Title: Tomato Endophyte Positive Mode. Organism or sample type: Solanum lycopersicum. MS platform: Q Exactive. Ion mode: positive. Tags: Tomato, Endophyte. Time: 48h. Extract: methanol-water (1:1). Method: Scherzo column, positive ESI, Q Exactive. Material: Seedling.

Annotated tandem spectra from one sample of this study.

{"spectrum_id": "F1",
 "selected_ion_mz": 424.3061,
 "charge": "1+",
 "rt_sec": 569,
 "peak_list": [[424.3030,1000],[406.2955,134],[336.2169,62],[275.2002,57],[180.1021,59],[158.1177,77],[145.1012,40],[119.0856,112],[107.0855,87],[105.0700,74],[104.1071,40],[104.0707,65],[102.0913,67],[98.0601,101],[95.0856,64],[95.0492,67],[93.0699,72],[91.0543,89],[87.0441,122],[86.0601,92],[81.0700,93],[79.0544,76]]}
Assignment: No confident match or formula.

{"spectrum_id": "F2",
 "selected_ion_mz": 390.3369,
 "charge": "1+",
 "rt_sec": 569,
 "peak_list": [[390.3376,1000,"C25H44NO2+ (precursor)"],[298.2737,83,"C18H36NO2+"],[298.2382,18],[282.2794,15],[270.2423,22,"C16H32NO2+"],[256.2635,80,"C16H34NO+"],[254.2476,50,"C16H32NO+"],[248.2010,12],[240.2685,15],[135.0806,31,"C9H11O+"],[133.0648,238,"C9H9O+"],[119.0856,395,"C9H11+"],[117.0699,114,"C9H9+"],[109.1012,14],[105.0700,101,"C8H9+"],[97.0648,14],[95.0856,16],[93.0699,15],[91.0543,375,"C7H7+"],[84.0810,20,"C5H10N+"],[81.0701,22,"C6H9+"],[79.0544,14]]}
Assignment: Composition C25H44NO2+; not identified further. Class: Benzene and substituted derivatives.

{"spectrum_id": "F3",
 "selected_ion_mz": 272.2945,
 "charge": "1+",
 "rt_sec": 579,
 "peak_list": [[272.2945,1000,"C17H38NO+ (precursor)"],[267.0013,5],[231.2507,7],[214.2532,68,"C14H32N+"],[212.2375,63,"C14H30N+"],[116.9860,7],[104.1070,60,"C5H14NO+"],[102.0913,10,"C5H12NO+"],[98.9752,6],[86.0965,157,"C5H12N+"],[85.1013,6,"C6H13+"],[71.0858,10,"C5H11+"],[71.0733,10]]}
Assignment: Ion C17H38NO+, likely [M]+ of C17H38NO; structure open.
Possible structures for C17H38NO [M]+ (probability): dodecyl-(2-hydroxypropyl)-dimethylazanium, CCCCCCCCCCCC[N+](C)(C)CC(C)O (0.45) | none of these (0.55)

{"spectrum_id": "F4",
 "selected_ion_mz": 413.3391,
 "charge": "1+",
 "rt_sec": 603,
 "peak_list": [[395.3289,106],[377.3152,83,"C23H41N2O2+"],[375.3454,252],[283.2821,108],[282.2791,44,"C18H36NO+"],[147.1163,34],[136.0618,44],[127.0390,68,"C6H7O3+"],[123.1166,37],[120.0888,171],[119.0855,356,"C9H11+"],[116.0705,118,"C5H10NO2+"],[115.0866,1000,"C5H11N2O+"],[109.1013,43,"C8H13+"],[107.0852,34],[105.0700,38],[97.0762,37],[95.0854,64,"C7H11+"],[92.0576,113],[91.0542,383,"C7H7+"],[81.0700,94,"C6H9+"],[70.0654,412,"C4H8N+"]]}
Assignment: Ion C23H45N2O4+, likely [M+H]+ of C23H44N2O4; structure open. Class: Carboxylic acids and derivatives.

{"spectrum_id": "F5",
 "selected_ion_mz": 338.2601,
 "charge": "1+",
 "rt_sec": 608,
 "peak_list": [[338.2609,900,"C21H37ClN+ (precursor)"],[302.2834,52,"C21H36N+"],[279.2315,51],[246.1982,187,"C14H29ClN+"],[212.2373,68,"C14H30N+"],[210.2217,93,"C14H28N+"],[95.0855,31],[91.0542,1000,"C7H7+"],[81.0700,33]]}
Assignment: Composition C21H37ClN+; not identified further. Class: Benzene and substituted derivatives.

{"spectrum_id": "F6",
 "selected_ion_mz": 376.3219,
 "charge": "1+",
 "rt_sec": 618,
 "peak_list": [[376.3195,396,"C24H42NO2+ (precursor)"],[284.2942,65,"C18H38NO+"],[268.2997,76,"C18H38N+"],[256.2632,45,"C16H34NO+"],[240.2686,165,"C16H34N+"],[239.2368,99,"C16H31O+"],[211.2057,40,"C14H27O+"],[136.1121,40],[135.0803,36],[135.0440,137,"C8H7O2+"],[119.0855,1000,"C9H11+"],[117.0699,143,"C9H9+"],[107.0491,37],[97.1011,35],[95.0855,40],[91.0542,617,"C7H7+"],[83.0856,43,"C6H11+"]]}
Assignment: Composition C24H42NO2+; not identified further.

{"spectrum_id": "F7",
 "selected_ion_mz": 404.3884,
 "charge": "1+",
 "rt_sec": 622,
 "peak_list": [[404.3891,1000,"C27H50NO+ (precursor)"],[366.2741,64],[328.2994,43],[312.3252,259,"C20H42NO+"],[274.2109,31],[236.2372,39,"C16H30N+"],[119.0855,195,"C9H11+"],[91.0542,914,"C7H7+"]]}
Assignment: Ion C27H50NO+, likely [M]+ of C27H50NO; structure open. Class: Benzene and substituted derivatives.
Possible structures for C27H50NO [M]+ (probability): CCCCCCCCCCCCCCCCC(O)C[N+](C)(C)Cc1ccccc1 (in silico) (0.15) | none of these (0.85)

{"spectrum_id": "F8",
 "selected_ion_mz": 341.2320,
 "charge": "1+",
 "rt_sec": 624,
 "peak_list": [[295.2263,469],[277.2158,1000,"C18H29O2+"],[259.2055,170,"C18H27O+"],[249.2209,222],[165.1273,194],[149.1324,141,"C11H17+"],[147.1168,182,"C11H15+"],[139.1117,315],[137.0961,428,"C9H13O+"],[135.1167,212,"C10H15+"],[133.1013,207,"C10H13+"],[121.1011,521,"C9H13+"],[119.0855,369,"C9H11+"],[109.1012,374,"C8H13+"],[107.0854,282,"C8H11+"],[105.0700,188,"C8H9+"],[97.0648,216,"C6H9O+"],[95.0855,607,"C7H11+"],[93.0699,680,"C7H9+"],[91.0542,253,"C7H7+"],[81.0700,602,"C6H9+"],[79.0544,375,"C6H7+"]]}
Assignment: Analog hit: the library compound | O=C(O)CCCCCCCCCCC(=O)CCCCC(=O)O | [M+H]+ | delta +26.0157 | +C2H2. Likely C19H32O5, observed as [M+H]+. The formula is firmer than the structure.
